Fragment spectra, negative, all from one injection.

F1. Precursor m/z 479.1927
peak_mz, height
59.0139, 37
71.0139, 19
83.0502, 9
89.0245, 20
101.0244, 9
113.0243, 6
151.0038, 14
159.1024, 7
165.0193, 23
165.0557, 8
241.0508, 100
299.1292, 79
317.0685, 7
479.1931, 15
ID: Ion C24H31O10-, likely [M-H]- of C24H32O10; structure open. CE 27.5.
Annotated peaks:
  479.1931: precursor
  299.1292: C18H19O4-
  241.0508: C14H9O4-
  165.0557: C9H9O3-
  165.0193: C8H5O4-
  159.1024: C8H15O3-
  113.0243: C5H5O3-
  101.0244: C4H5O3-
  89.0245: C3H5O3-
  83.0502: C5H7O-
  71.0139: C3H3O2-
  59.0139: C2H3O2-

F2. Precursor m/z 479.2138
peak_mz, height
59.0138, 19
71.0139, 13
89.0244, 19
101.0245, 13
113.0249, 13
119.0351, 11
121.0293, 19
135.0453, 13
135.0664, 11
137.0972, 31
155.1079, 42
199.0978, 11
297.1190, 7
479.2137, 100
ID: Ion formula probably C21H35O12-. CE 27.5.
Annotated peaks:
  479.2137: precursor
  297.1190: C11H21O9-
  199.0978: C10H15O4-
  155.1079: C9H15O2-
  137.0972: C9H13O-
  135.0664: C5H11O4-
  135.0453: C8H7O2-
  121.0293: C7H5O2-
  119.0351: C4H7O4-
  113.0249: C5H5O3-
  101.0245: C4H5O3-
  89.0244: C3H5O3-
  71.0139: C3H3O2-
  59.0138: C2H3O2-

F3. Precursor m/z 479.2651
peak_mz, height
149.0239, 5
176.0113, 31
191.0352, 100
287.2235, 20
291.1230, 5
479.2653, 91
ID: Ion C26H39O8-, likely [M-H]- of C26H40O8; structure open. CE 27.5.
Annotated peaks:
  479.2653: precursor
  287.2235: C16H31O4-
  191.0352: C10H7O4-
  149.0239: C8H5O3-

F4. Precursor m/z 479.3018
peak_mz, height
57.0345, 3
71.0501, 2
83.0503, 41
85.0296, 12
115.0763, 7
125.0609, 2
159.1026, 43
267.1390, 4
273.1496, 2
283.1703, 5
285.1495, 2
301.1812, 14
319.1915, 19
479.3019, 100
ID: Composition C27H43O7-; not identified further. Likely class: Steroids and steroid derivatives. CE 27.5.
Annotated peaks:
  479.3019: precursor
  319.1915: C19H27O4-
  301.1812: C19H25O3-
  273.1496: C17H21O3-
  159.1026: C8H15O3-
  125.0609: C7H9O2-
  115.0763: C6H11O2-
  85.0296: C4H5O2-
  83.0503: C5H7O-
  71.0501: C4H7O-
  57.0345: C3H5O-

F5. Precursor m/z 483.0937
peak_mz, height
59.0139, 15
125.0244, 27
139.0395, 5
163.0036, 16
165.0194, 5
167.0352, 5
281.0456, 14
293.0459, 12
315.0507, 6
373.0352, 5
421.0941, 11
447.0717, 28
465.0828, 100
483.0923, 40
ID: Ion C24H19O11-, likely [M-H]- of C24H20O11; structure open. CE 27.5.
Annotated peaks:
  483.0923: precursor
  465.0828: C24H17O10-
  447.0717: C24H15O9-
  421.0941: C23H17O8-
  315.0507: C16H11O7-
  293.0459: C17H9O5-
  281.0456: C16H9O5-
  167.0352: C8H7O4-
  165.0194: C8H5O4-
  139.0395: C7H7O3-
  125.0244: C6H5O3-
  59.0139: C2H3O2-

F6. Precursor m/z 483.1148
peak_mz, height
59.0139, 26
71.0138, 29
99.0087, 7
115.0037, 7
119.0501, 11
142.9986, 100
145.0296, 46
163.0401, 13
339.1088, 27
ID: Composition C21H23O13-; not identified further. CE 27.5.
Annotated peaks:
  339.1088: C16H19O8-
  163.0401: C9H7O3-
  145.0296: C9H5O2-
  142.9986: C5H3O5-
  119.0501: C8H7O-
  115.0037: C4H3O4-
  99.0087: C4H3O3-
  71.0138: C3H3O2-
  59.0139: C2H3O2-

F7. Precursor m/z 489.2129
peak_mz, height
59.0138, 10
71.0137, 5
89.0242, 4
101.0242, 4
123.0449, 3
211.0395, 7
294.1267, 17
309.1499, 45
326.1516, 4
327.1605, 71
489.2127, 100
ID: Ion C26H33O9-, likely [M-H]- of C26H34O9; structure open. CE 27.5.
Annotated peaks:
  489.2127: precursor
  327.1605: C20H23O4-
  309.1499: C20H21O3-
  294.1267: C19H18O3-•
  211.0395: C13H7O3-
  123.0449: C7H7O2-
  101.0242: C4H5O3-
  89.0242: C3H5O3-
  71.0137: C3H3O2-
  59.0138: C2H3O2-

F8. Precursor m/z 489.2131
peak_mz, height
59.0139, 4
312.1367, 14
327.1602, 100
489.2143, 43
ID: Ion C26H33O9-, likely [M-H]- of C26H34O9; structure open. CE 27.5.
Annotated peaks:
  489.2143: precursor
  327.1602: C20H23O4-
  312.1367: C19H20O4-•
  59.0139: C2H3O2-

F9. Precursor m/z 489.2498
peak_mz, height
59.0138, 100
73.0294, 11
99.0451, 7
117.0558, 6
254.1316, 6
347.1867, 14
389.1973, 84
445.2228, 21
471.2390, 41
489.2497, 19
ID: Ion C27H37O8-, likely [M-H]- of C27H38O8; structure open. CE 27.5.
Annotated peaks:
  489.2497: precursor
  471.2390: C27H35O7-
  445.2228: C25H33O7-
  389.1973: C22H29O6-
  347.1867: C20H27O5-
  117.0558: C5H9O3-
  99.0451: C5H7O2-
  73.0294: C3H5O2-
  59.0138: C2H3O2-

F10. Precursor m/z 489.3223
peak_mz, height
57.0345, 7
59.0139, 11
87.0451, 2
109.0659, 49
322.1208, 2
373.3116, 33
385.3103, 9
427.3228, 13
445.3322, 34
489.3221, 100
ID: Ion C29H45O6-, likely [M-H]- of C29H46O6; structure open. CE 27.5.
Annotated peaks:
  489.3221: precursor
  445.3322: C28H45O4-
  427.3228: C28H43O3-
  373.3116: C25H41O2-
  109.0659: C7H9O-
  87.0451: C4H7O2-
  59.0139: C2H3O2-
  57.0345: C3H5O-

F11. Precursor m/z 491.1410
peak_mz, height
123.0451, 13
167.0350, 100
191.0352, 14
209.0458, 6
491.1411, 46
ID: Composition C20H27O14-; not identified further. Likely class: Tannins. CE 27.5.
Annotated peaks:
  491.1411: precursor
  209.0458: C10H9O5-
  191.0352: C10H7O4-
  167.0350: C8H7O4-
  123.0451: C7H7O2-

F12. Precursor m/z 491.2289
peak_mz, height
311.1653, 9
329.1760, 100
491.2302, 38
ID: Ion C26H35O9-, likely [M-H]- of C26H36O9; structure open. CE 27.5.
Annotated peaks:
  491.2302: precursor
  329.1760: C20H25O4-
  311.1653: C20H23O3-

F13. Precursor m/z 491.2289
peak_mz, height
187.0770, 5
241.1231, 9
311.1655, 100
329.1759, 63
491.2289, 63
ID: Ion C26H35O9-, likely [M-H]- of C26H36O9; structure open. Likely class: Prenol lipids. CE 27.5.
Annotated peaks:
  491.2289: precursor
  329.1759: C20H25O4-
  311.1655: C20H23O3-
  241.1231: C16H17O2-
  187.0770: C12H11O2-

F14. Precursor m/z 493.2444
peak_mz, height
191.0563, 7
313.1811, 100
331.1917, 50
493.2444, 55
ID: Ion C26H37O9-, likely [M-H]- of C26H38O9; structure open. CE 27.5.
Annotated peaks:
  493.2444: precursor
  331.1917: C20H27O4-
  313.1811: C20H25O3-
  191.0563: C7H11O6-

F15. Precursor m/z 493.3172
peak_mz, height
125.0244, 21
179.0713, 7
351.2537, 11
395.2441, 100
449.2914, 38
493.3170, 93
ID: Ion formula probably C28H45O7-. CE 27.5.
Annotated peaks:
  493.3170: precursor
  449.2914: C26H41O6-
  395.2441: C22H35O6-
  351.2537: C21H35O4-
  179.0713: C10H11O3-
  125.0244: C6H5O3-

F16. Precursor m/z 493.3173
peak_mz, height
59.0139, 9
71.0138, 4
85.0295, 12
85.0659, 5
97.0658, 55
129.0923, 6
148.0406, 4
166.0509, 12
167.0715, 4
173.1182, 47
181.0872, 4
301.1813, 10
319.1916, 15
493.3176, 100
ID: Composition C28H45O7-; not identified further. Likely class: Steroids and steroid derivatives. CE 27.5.
Annotated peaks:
  493.3176: precursor
  319.1916: C19H27O4-
  301.1813: C19H25O3-
  181.0872: C10H13O3-
  173.1182: C9H17O3-
  167.0715: C9H11O3-
  129.0923: C7H13O2-
  97.0658: C6H9O-
  85.0659: C5H9O-
  85.0295: C4H5O2-
  71.0138: C3H3O2-
  59.0139: C2H3O2-

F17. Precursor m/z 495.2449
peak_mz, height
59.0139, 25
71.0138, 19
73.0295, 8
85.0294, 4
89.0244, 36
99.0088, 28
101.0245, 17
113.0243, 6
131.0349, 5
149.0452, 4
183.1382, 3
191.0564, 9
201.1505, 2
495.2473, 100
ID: Composition C22H39O12-; not identified further. CE 27.5.
Annotated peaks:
  495.2473: precursor
  201.1505: C11H21O3-
  191.0564: C7H11O6-
  149.0452: C5H9O5-
  131.0349: C5H7O4-
  113.0243: C5H5O3-
  101.0245: C4H5O3-
  99.0088: C4H3O3-
  89.0244: C3H5O3-
  85.0294: C4H5O2-
  73.0295: C3H5O2-
  71.0138: C3H3O2-
  59.0139: C2H3O2-

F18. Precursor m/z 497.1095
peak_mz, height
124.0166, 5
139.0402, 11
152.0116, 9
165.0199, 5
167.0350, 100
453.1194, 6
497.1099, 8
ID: Ion C25H21O11-, likely [M-H]- of C25H22O11; structure open. CE 27.5.
Annotated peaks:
  497.1099: precursor
  453.1194: C24H21O9-
  167.0350: C8H7O4-
  165.0199: C8H5O4-
  139.0402: C7H7O3-

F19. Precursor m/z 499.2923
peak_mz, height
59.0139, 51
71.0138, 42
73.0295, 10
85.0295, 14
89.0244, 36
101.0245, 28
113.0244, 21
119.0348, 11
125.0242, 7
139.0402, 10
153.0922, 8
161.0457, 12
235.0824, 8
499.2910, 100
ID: Ion C26H43O9-, likely [M-H]- of C26H44O9; structure open. CE 27.5.
Annotated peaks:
  499.2910: precursor
  235.0824: C9H15O7-
  161.0457: C6H9O5-
  153.0922: C9H13O2-
  139.0402: C7H7O3-
  125.0242: C6H5O3-
  119.0348: C4H7O4-
  113.0244: C5H5O3-
  101.0245: C4H5O3-
  89.0244: C3H5O3-
  85.0295: C4H5O2-
  73.0295: C3H5O2-
  71.0138: C3H3O2-
  59.0139: C2H3O2-

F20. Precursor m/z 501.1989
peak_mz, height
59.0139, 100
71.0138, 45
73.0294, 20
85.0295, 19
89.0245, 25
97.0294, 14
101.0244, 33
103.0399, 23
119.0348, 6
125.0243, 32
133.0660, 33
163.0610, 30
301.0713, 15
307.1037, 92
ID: Ion C23H33O12-, likely [M+CH3COO]- of C21H30O10; structure open. CE 27.5.
Annotated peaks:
  307.1037: C12H19O9-
  163.0610: C6H11O5-
  133.0660: C9H9O-
  125.0243: C6H5O3-
  119.0348: C4H7O4-
  103.0399: C4H7O3-
  101.0244: C4H5O3-
  97.0294: C5H5O2-
  89.0245: C3H5O3-
  85.0295: C4H5O2-
  73.0294: C3H5O2-
  71.0138: C3H3O2-
  59.0139: C2H3O2-

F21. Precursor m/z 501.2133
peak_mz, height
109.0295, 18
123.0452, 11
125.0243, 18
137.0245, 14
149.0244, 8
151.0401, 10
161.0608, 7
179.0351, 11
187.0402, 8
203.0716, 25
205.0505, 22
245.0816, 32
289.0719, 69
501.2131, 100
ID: Ion C27H33O9-, likely [M-H]- of C27H34O9; structure open. CE 27.5.
Annotated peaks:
  501.2131: precursor
  289.0719: C15H13O6-
  245.0816: C14H13O4-
  205.0505: C11H9O4-
  203.0716: C12H11O3-
  187.0402: C11H7O3-
  179.0351: C9H7O4-
  161.0608: C10H9O2-
  151.0401: C8H7O3-
  149.0244: C8H5O3-
  137.0245: C7H5O3-
  125.0243: C6H5O3-
  123.0452: C7H7O2-
  109.0295: C6H5O2-

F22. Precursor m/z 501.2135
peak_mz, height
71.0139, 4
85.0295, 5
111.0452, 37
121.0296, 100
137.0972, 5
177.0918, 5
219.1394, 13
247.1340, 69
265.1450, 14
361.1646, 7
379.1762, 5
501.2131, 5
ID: Ion C27H33O9-, likely [M-H]- of C27H34O9; structure open. CE 27.5.
Annotated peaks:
  501.2131: precursor
  379.1762: C20H27O7-
  265.1450: C15H21O4-
  247.1340: C15H19O3-
  219.1394: C14H19O2-
  177.0918: C11H13O2-
  137.0972: C9H13O-
  121.0296: C7H5O2-
  111.0452: C6H7O2-
  85.0295: C4H5O2-
  71.0139: C3H3O2-

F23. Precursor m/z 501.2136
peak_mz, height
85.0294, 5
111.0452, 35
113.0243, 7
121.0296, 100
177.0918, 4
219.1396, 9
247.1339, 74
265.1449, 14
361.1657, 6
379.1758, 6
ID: Ion C27H33O9-, likely [M-H]- of C27H34O9; structure open. CE 27.5.
Annotated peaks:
  379.1758: C20H27O7-
  361.1657: C20H25O6-
  265.1449: C15H21O4-
  247.1339: C15H19O3-
  219.1396: C14H19O2-
  177.0918: C11H13O2-
  121.0296: C7H5O2-
  113.0243: C5H5O3-
  111.0452: C6H7O2-
  85.0294: C4H5O2-

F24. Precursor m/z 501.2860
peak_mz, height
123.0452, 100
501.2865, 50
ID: Composition C29H41O7-; not identified further. CE 27.5.
Annotated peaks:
  501.2865: precursor
  123.0452: C7H7O2-

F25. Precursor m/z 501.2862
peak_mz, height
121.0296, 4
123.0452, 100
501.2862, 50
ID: Composition C29H41O7-; not identified further. CE 27.5.
Annotated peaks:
  501.2862: precursor
  123.0452: C7H7O2-
  121.0296: C7H5O2-

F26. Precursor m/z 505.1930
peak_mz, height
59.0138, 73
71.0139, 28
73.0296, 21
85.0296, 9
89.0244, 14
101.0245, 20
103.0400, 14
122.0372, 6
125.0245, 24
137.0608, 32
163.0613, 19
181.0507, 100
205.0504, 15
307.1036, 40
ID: Composition C22H33O13-; not identified further. CE 27.5.
Annotated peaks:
  307.1036: C12H19O9-
  205.0504: C11H9O4-
  181.0507: C9H9O4-
  163.0613: C6H11O5-
  137.0608: C8H9O2-
  125.0245: C6H5O3-
  103.0400: C4H7O3-
  101.0245: C4H5O3-
  89.0244: C3H5O3-
  85.0296: C4H5O2-
  73.0296: C3H5O2-
  71.0139: C3H3O2-
  59.0138: C2H3O2-

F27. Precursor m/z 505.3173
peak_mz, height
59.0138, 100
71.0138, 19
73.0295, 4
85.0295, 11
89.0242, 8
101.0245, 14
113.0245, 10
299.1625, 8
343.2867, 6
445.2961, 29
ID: Ion formula probably C29H45O7-. CE 27.5.
Annotated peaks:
  445.2961: C27H41O5-
  343.2867: C20H39O4-
  113.0245: C5H5O3-
  101.0245: C4H5O3-
  89.0242: C3H5O3-
  85.0295: C4H5O2-
  73.0295: C3H5O2-
  71.0138: C3H3O2-
  59.0138: C2H3O2-

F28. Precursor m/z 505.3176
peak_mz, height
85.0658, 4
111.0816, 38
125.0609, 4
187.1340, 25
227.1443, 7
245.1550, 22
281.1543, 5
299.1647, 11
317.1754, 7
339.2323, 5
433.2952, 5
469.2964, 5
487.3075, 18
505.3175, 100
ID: Ion C29H45O7-, likely [M-H]- of C29H46O7; structure open. CE 27.5.
Annotated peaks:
  505.3175: precursor
  487.3075: C29H43O6-
  469.2964: C29H41O5-
  433.2952: C26H41O5-
  339.2323: C23H31O2-
  317.1754: C19H25O4-
  299.1647: C19H23O3-
  245.1550: C16H21O2-
  227.1443: C16H19O-
  187.1340: C10H19O3-
  125.0609: C7H9O2-
  111.0816: C7H11O-
  85.0658: C5H9O-

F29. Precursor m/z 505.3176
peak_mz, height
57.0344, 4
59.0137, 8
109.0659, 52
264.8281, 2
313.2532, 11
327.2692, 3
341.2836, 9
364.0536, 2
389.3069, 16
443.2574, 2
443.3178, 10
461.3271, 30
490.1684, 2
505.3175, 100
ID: Ion C29H45O7-, likely [M-H]- of C29H46O7; structure open. CE 27.5.
Annotated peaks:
  505.3175: precursor
  461.3271: C28H45O5-
  443.3178: C28H43O4-
  389.3069: C25H41O3-
  327.2692: C23H35O-
  313.2532: C22H33O-
  109.0659: C7H9O-
  59.0137: C2H3O2-
  57.0344: C3H5O-

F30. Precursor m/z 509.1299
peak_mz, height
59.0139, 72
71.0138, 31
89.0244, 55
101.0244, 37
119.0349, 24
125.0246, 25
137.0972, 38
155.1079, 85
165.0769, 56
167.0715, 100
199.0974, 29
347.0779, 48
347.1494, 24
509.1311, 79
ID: Ion formula probably C23H25O13-. CE 27.5.
Annotated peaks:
  509.1311: precursor
  347.1494: C19H23O6-
  347.0779: C17H15O8-
  199.0974: C10H15O4-
  167.0715: C9H11O3-
  165.0769: C6H13O5-
  155.1079: C9H15O2-
  137.0972: C9H13O-
  125.0246: C6H5O3-
  119.0349: C4H7O4-
  101.0244: C4H5O3-
  89.0244: C3H5O3-
  71.0138: C3H3O2-
  59.0139: C2H3O2-

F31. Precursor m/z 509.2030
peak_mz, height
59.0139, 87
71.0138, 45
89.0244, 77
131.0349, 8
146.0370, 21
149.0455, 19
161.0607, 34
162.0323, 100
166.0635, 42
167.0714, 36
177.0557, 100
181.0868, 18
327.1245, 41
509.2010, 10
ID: Ion C25H33O11-, likely [M-H]- of C25H34O11; structure open. Likely class: Lignan glycosides. CE 27.5.
Annotated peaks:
  509.2010: precursor
  327.1245: C19H19O5-
  181.0868: C10H13O3-
  177.0557: C10H9O3-
  167.0714: C9H11O3-
  166.0635: C9H10O3-•
  162.0323: C9H6O3-•
  161.0607: C10H9O2-
  149.0455: C5H9O5-
  146.0370: C9H6O2-•
  131.0349: C5H7O4-
  89.0244: C3H5O3-
  71.0138: C3H3O2-
  59.0139: C2H3O2-

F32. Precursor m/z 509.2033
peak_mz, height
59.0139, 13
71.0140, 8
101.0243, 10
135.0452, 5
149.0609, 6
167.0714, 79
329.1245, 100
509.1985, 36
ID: Ion C25H33O11-, likely [M-H]- of C25H34O11; structure open. Likely class: Lignan glycosides. CE 27.5.
Possible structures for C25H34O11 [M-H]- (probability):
  COc1cc(CC(CO)Oc2ccc(CCCOC3OC(CO)C(O)C(O)C3O)cc2O)ccc1O (42%)
  none of these (58%)
Annotated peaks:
  509.1985: precursor
  329.1245: C15H21O8-
  167.0714: C9H11O3-
  149.0609: C9H9O2-
  135.0452: C8H7O2-
  101.0243: C4H5O3-
  71.0140: C3H3O2-
  59.0139: C2H3O2-

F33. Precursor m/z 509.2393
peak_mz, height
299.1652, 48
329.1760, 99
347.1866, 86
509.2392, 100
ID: Ion C26H37O10-, likely [M-H]- of C26H38O10; structure open. CE 27.5.
Annotated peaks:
  509.2392: precursor
  347.1866: C20H27O5-
  329.1760: C20H25O4-
  299.1652: C19H23O3-

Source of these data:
Species named by the depositors: Taxus wallichiana var. chinensis
Instrument: Q Exactive
Study: Reference metabolome of Taxus wallichiana var. chinensis, several tissues, redundant spectra removed
